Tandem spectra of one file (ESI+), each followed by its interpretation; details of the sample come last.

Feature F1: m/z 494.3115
S (30-100%)	135.080 [C9H11O+]; 209.117 [C12H17O3+]
M (10-30%)	173.096 [C12H13O+]
W (0-10%)	107.049 [C7H7O+]; 309.207
Assignment: Composition C27H44NO7+; not identified further. Likely class: Benzene and substituted derivatives. RT 305 s.

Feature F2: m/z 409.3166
S (30-100%)	75.044 [C3H7O2+]; 131.070 [C6H11O3+]; 131.107 [C7H15O2+]
M (10-30%)	87.044 [C4H7O2+]; 95.086 [C7H11+]; 113.096 [C7H13O+]; 115.075 [C6H11O2+]; 149.081 [C6H13O4+]; 205.143 [C10H21O4+]; 261.207 [C14H29O4+]
W (0-10%)	81.070 [C6H9+]; 83.049 [C5H7O+]; 85.065 [C5H9O+]; 87.080 [C5H11O+]; 89.060 [C4H9O2+]; 93.070 [C7H9+]; 105.070 [C8H9+]; 111.080 [C7H11O+]; 113.060 [C6H9O2+]; 115.112 [C7H15O+]; 187.133 [C10H19O3+]; 189.149 [C10H21O3+]
Assignment: Likely formula C21H44O7 ([M+H]+, ion C21H45O7+). Likely class: Glycerolipids. RT 340 s.

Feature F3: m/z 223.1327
S (30-100%)	95.049 [C6H7O+]; 123.080; 137.096 [C9H13O+ (C4H6O2 lost)]; 163.112 [C11H15O+ (C2H4O2 lost)]; 205.122 [C13H17O2+ (H2O lost)]; 223.133 [C13H19O3+ (precursor)]
M (10-30%)	81.070 [C6H9+]; 93.070 [C7H9+]; 95.085 [C7H11+]; 99.044 [C5H7O2+]; 105.070 [C8H9+]; 107.085 [C8H11+]; 109.065 [C7H9O+]; 119.085 [C9H11+]; 121.065 [C8H9O+]; 121.101 [C9H13+]; 135.080 [C9H11O+ (C4H8O2 lost)]; 135.117 [C10H15+ (C3H4O3 lost)]; 137.060 [C8H9O2+ (C5H10O lost)]; 145.101 [C11H13+ (C2H6O3 lost)]; 149.096 [C10H13O+ (C3H6O2 lost)]; 165.091 [C10H13O2+ (C3H6O lost)]
Assignment: Composition C13H19O3+; not identified further. RT 226 s.

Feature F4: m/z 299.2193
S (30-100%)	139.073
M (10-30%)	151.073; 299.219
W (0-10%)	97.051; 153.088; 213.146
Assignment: Likely formula C13H26N6O2 ([M+H]+, ion C13H27N6O2+). Likely class: Triazines. RT 236 s.
Possible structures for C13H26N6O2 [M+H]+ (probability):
- 2-N,4-N-bis(butoxymethyl)-1,3,5-triazine-2,4,6-triamine, CCCCOCNc1nc(N)nc(NCOCCCC)n1: 0.42
- 2-N,2-N-bis(butoxymethyl)-1,3,5-triazine-2,4,6-triamine, CCCCOCN(COCCCC)c1nc(N)nc(N)n1: 0.22
- none of these: 0.36

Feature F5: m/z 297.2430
S (30-100%)	81.070 [C6H9+]; 95.086 [C7H11+]; 183.138 [C11H19O2+]
M (10-30%)	85.101 [C6H13+]; 93.070 [C7H9+]; 97.101 [C7H13+]; 99.081 [C6H11O+]; 109.101 [C8H13+]; 121.101 [C9H13+]; 133.102 [C10H13+]; 135.117 [C10H15+]; 169.159; 251.236; 279.232 [C18H31O2+ (H2O lost)]
W (0-10%)	79.054 [C6H7+]; 83.086 [C6H11+]; 91.054 [C7H7+]; 107.086 [C8H11+]; 113.096 [C7H13O+]; 125.096; 147.117 [C11H15+]; 261.222
Assignment: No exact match. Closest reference: FA 18:2 ([M+H-H2O]+ 263.2369), shifted by +34.0055 (+H2O2). Ion formula C18H33O3+. The formula is firmer than the structure. RT 382 s.

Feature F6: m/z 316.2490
S (30-100%)	88.076 [C4H10NO+]; 106.086 [C4H12NO2+]; 116.071 [C5H10NO2+]
M (10-30%)	255.232 [C16H31O2+ (CH3NO2 lost)]
W (0-10%)	134.081 [C5H12NO3+]; 298.274
Assignment: Composition C17H34NO4+; not identified further. RT 352 s.

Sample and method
Study organism: Homo sapiens
Acquired on: Q Exactive
This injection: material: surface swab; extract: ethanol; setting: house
Title: Homechem LCMS data
